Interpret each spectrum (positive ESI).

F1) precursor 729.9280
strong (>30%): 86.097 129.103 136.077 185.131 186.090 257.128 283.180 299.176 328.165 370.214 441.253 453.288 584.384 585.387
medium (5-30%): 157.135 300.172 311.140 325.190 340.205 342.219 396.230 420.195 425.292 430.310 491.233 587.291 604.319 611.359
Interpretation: No annotation. RT = 4.1 min

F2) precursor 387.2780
strong (>30%): 205.133 [C12H17N2O+]
medium (5-30%): 178.123 [C11H16NO+] 206.137
weak (<5%): 196.133 223.143
Interpretation: Ion formula C20H36N4NaO2+; adduct and structure open. Confidence 0.98. RT = 4.1 min

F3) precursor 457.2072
strong (>30%): 133.101 [C10H13+] 137.096 [C9H13O+] 191.143 [C13H19O+]
medium (5-30%): 107.086 [C8H11+] 109.101 [C8H13+] 119.084 [C9H11+] 121.101 [C9H13+] 127.040 [C6H7O3+] 134.104 135.080 [C9H11O+] 135.116 [C10H15+] 138.099 149.132 [C11H17+] 173.133 [C13H17+] 175.149 [C13H19+] 192.146 193.158 [C13H21O+] 211.170 [C13H23O2+]
weak (<5%): 107.049 109.064 [C7H9O+] 136.062 147.116 149.095 150.138 151.112 [C10H15O+] 163.149 209.153 293.167
Interpretation: C22H33O10+; most likely C22H32O10 as [M+H]+. No structure assigned. Confidence 0.94. RT = 4.3 min.
Chance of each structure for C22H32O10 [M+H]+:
CC1=CC(=O)CC(C)(C)C1C=CC(C)OC1OC(COC(=O)CC(=O)O)C(O)C(O)C1O (in silico) (0.19)
something else (0.81)

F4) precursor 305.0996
strong (>30%): 203.032 [C11H7O4+]
medium (5-30%): 147.043 [C9H7O2+] 159.042 [C10H7O2+] 204.035 305.100 [C16H17O6+ (precursor)]
weak (<5%): 131.048 [C9H7O+] 148.048
Interpretation: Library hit: Oxypeucedanin; C16H16O6; [M+H]+; OC(COc1c2ccoc2cc2oc(=O)ccc12)C(C)(C)O. RT = 4.5 min

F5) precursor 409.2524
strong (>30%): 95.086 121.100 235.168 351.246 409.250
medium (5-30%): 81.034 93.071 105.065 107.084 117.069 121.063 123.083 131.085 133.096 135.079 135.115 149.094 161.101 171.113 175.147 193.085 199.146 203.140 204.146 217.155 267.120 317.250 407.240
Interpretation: Unknown. RT = 4.9 min

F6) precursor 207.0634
strong (>30%): 121.063 [C8H9O+] 149.022 [C8H5O3+] 163.038 [C9H7O3+] 164.045 192.040 207.063 [C11H11O4+ (precursor)]
medium (5-30%): 91.054 106.040 121.028 [C7H5O2+] 133.025 133.062 134.035 135.041 136.049 146.035 147.041 148.051 149.068 151.074 [C9H11O2+] 162.030 163.074 [C10H11O2+] 165.050 191.033 [C10H7O4+] 193.042
weak (<5%): 103.054 [C8H7+] 107.048 [C7H7O+] 118.039 120.055
Interpretation: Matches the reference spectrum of Citropten. Formula C11H10O4, ion [M+H]+, structure COc1cc(OC)c2ccc(=O)oc2c1. RT = 5.1 min

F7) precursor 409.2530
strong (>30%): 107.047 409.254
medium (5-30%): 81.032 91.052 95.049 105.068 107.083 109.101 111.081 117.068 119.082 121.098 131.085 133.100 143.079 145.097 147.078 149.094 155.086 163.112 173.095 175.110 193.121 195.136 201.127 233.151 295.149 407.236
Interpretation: No confident match or formula. RT = 5.2 min

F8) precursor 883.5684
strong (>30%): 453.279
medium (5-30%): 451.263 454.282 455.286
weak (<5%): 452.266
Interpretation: No annotation. RT = 5.4 min

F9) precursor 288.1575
strong (>30%): 135.043 [C8H7O2+ methylenedioxybenzyl or methoxybenzoyl]
medium (5-30%): 136.048 138.090 [C8H12NO+] 288.158 [C17H22NO3+ (precursor)]
weak (<5%): 86.094 152.107 [C9H14NO+] 153.113 161.057
Interpretation: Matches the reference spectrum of Piperanine. Formula C17H21NO3, ion [M+H]+, structure c12cc(CCC=CC(=O)N3CCCCC3)ccc1OCO2. No standard was run, so an isomer is possible. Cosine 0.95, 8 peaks. RT = 6.0 min

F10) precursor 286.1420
strong (>30%): 135.043 [C8H7O2+] 201.053 [C12H9O3+]
medium (5-30%): 115.053 [C9H7+] 143.048 [C10H7O+] 159.043 [C10H7O2+] 171.043 [C11H7O2+] 173.059 [C11H9O2+] 202.057 286.142 [C17H20NO3+ (precursor)]
weak (<5%): 112.075 [C6H10NO+] 136.046 144.052 151.097 172.047
Interpretation: [M+H]+ of Piperine (C17H19NO3); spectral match. O=C(C=CC=Cc1ccc2c(c1)OCO2)N1CCCCC1. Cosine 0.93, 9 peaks. RT = 6.0 min

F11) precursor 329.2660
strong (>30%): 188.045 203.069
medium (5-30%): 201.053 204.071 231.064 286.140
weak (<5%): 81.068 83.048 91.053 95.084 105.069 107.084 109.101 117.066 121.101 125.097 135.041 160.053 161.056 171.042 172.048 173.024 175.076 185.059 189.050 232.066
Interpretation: No confident match or formula. RT = 6.1 min

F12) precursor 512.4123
strong (>30%): 89.059 [C4H9O2+] 133.085 [C6H13O3+] 177.111 [C8H17O4+] 327.199 [C14H31O8+]
medium (5-30%): 90.061 134.088 178.115 283.176 [C12H27O7+] 328.199 [C13H30NO8+]
weak (<5%): 107.070 [C4H11O3+] 221.137 [C10H21O5+]
Interpretation: C26H58NO8+; most likely C26H54O8 as [M+NH4]+. No structure assigned. Class: Organooxygen compounds. Confidence 0.93. RT = 7.8 min.
Chance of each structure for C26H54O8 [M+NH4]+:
Dodecylheptaglycol, CCCCCCCCCCCCOCCOCCOCCOCCOCCOCCOCCO (0.38)
CCCCCCCCCCC(C)OCCOCCOCCOCCOCCOCCOCCO (in silico) (0.04)
CCCCCCCC(CCCC)OCCOCCOCCOCCOCCOCCOCCO (0.04)
something else (0.54)

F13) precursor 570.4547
strong (>30%): 89.059 [C4H9O2+] 133.085 [C6H13O3+] 177.111 [C8H17O4+] 371.225 [C16H35O9+]
medium (5-30%): 134.088 178.116 221.135 327.199 [C14H31O8+] 372.235
weak (<5%): 90.063 283.174 [C12H27O7+] 372.205 570.455 [C29H64NO9+ (precursor)]
Interpretation: C29H64NO9+; most likely C29H60O9 as [M+NH4]+. No structure assigned. Class: Organooxygen compounds. Confidence 0.95. RT = 8.1 min.
Chance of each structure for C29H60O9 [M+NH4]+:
CCCCCCCCCCCC(C)OCCOCCOCCOCCOCCOCCOCCOCCO (0.26)
CCCCCCCCCCCCCOCCOCCOCCOCCOCCOCCOCCOCCO (0.14)
CCCCCCCCCCC(CC)OCCOCCOCCOCCOCCOCCOCCOCCO (in silico) (0.04)
CCCCCCC(CCCCCC)OCCOCCOCCOCCOCCOCCOCCOCCO (in silico) (0.03)
something else (0.53)

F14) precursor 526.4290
strong (>30%): 89.059 133.085 177.112 327.199 [C14H31O8+]
medium (5-30%): 87.045 [C4H7O2+] 134.086 178.115 239.151 328.204 523.595
Interpretation: C27H60NO8+; most likely C27H56O8 as [M+NH4]+. No structure assigned. Class: Organooxygen compounds. Confidence 0.97. RT = 8.1 min.
Chance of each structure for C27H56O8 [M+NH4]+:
CCCCCCCCCCCCCOCCOCCOCCOCCOCCOCCOCCO (0.19)
CCCCCCCCCCCC(C)OCCOCCOCCOCCOCCOCCOCCO (in silico) (0.10)
something else (0.71)

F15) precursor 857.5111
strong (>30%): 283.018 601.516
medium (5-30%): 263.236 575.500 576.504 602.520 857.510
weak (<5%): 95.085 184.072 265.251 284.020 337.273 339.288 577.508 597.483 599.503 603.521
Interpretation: C43H79NaO13P+; most likely C43H79O13P as [M+Na]+. No structure assigned. Class: Glycerophospholipids. Confidence 0.95. RT = 8.9 min

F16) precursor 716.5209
strong (>30%): 575.502 [C37H67O4+] 576.505
medium (5-30%): 184.073 [C5H15NO4P+] 577.509
weak (<5%): 95.086 239.237 263.236 306.278 313.271 337.273 599.501
Interpretation: Ion formula C39H75NO8P+; adduct and structure open. Class: Glycerophospholipids. Confidence 1.00. RT = 9.0 min

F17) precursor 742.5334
strong (>30%): 601.517 [C39H69O4+] 602.519
medium (5-30%): 263.237 [C18H31O+] 603.529 604.531
weak (<5%): 95.085 184.073 265.251 [C18H33O+] 306.278 308.293 337.273 339.286
Interpretation: Ion formula C41H77NO8P+; adduct and structure open. Class: Glycerophospholipids. Confidence 1.00. RT = 9.1 min

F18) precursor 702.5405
strong (>30%): 339.289 [C21H39O3+]
medium (5-30%): 184.072 [C5H15NO4P+] 266.283 [C18H36N+] 279.267 [C19H35O+] 340.292 364.261 561.521 [C37H69O3+]
weak (<5%): 95.085 97.102 109.101 121.102 135.116 149.130 155.009 247.242 265.251 [C18H33O+] 267.286 308.293 313.275 365.263 562.522 699.469
Interpretation: Ion formula C39H77NO7P+; adduct and structure open. Class: Glycerophospholipids. Confidence 1.00. RT = 9.4 min

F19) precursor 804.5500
strong (>30%): 146.981 [C2H5NaO4P+] 184.072 804.550 [C44H80NNaO8P+ (precursor)]
medium (5-30%): 86.096 [C5H12N+] 185.075 599.502 600.506 621.484 622.487 623.497 745.474 [C41H71NaO8P+] 746.477 747.486 [C41H73NaO8P+] 802.594
weak (<5%): 164.990 465.240 601.515 624.501
Interpretation: Ion formula C44H80NNaO8P+; adduct and structure open. Class: Glycerophospholipids. Confidence 0.98. RT = 9.5 min

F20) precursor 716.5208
strong (>30%): 184.072 [C5H15NO4P+] 575.502 [C37H67O4+] 576.505
medium (5-30%): 239.236 [C16H31O+] 263.237 [C18H31O+] 306.278 [C20H36NO+] 577.510
weak (<5%): 95.084 123.116 282.276 313.275 337.273 578.518 599.498
Interpretation: Ion formula C39H75NO8P+; adduct and structure open. Confidence 1.00. RT = 9.6 min

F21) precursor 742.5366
strong (>30%): 184.073 [C5H15NO4P+] 601.517 [C39H69O4+] 602.520
medium (5-30%): 265.252 [C18H33O+] 603.526
weak (<5%): 185.076 263.237 [C18H31O+] 306.278 308.293 337.272 339.289 604.534
Interpretation: Ion formula C41H77NO8P+; adduct and structure open. Class: Glycerophospholipids. Confidence 0.99. RT = 9.7 min

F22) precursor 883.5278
strong (>30%): 283.018
medium (5-30%): 284.020 341.306 [C21H41O3+] 577.520 601.518 602.520 603.528 623.498 627.534 883.529 [C45H81NaO13P+ (precursor)]
weak (<5%): 184.072 263.231 285.027 305.978 575.507
Interpretation: C45H81NaO13P+; most likely C45H81O13P as [M+Na]+. No structure assigned. Class: Glycerophospholipids. Confidence 0.91. RT = 9.8 min

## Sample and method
Source given for the study: food metagenome
MS platform: maXis
Method: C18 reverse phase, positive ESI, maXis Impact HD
Material: food
Extract: ethanol-water
Study: GFOP - Food - Plate1-26;28
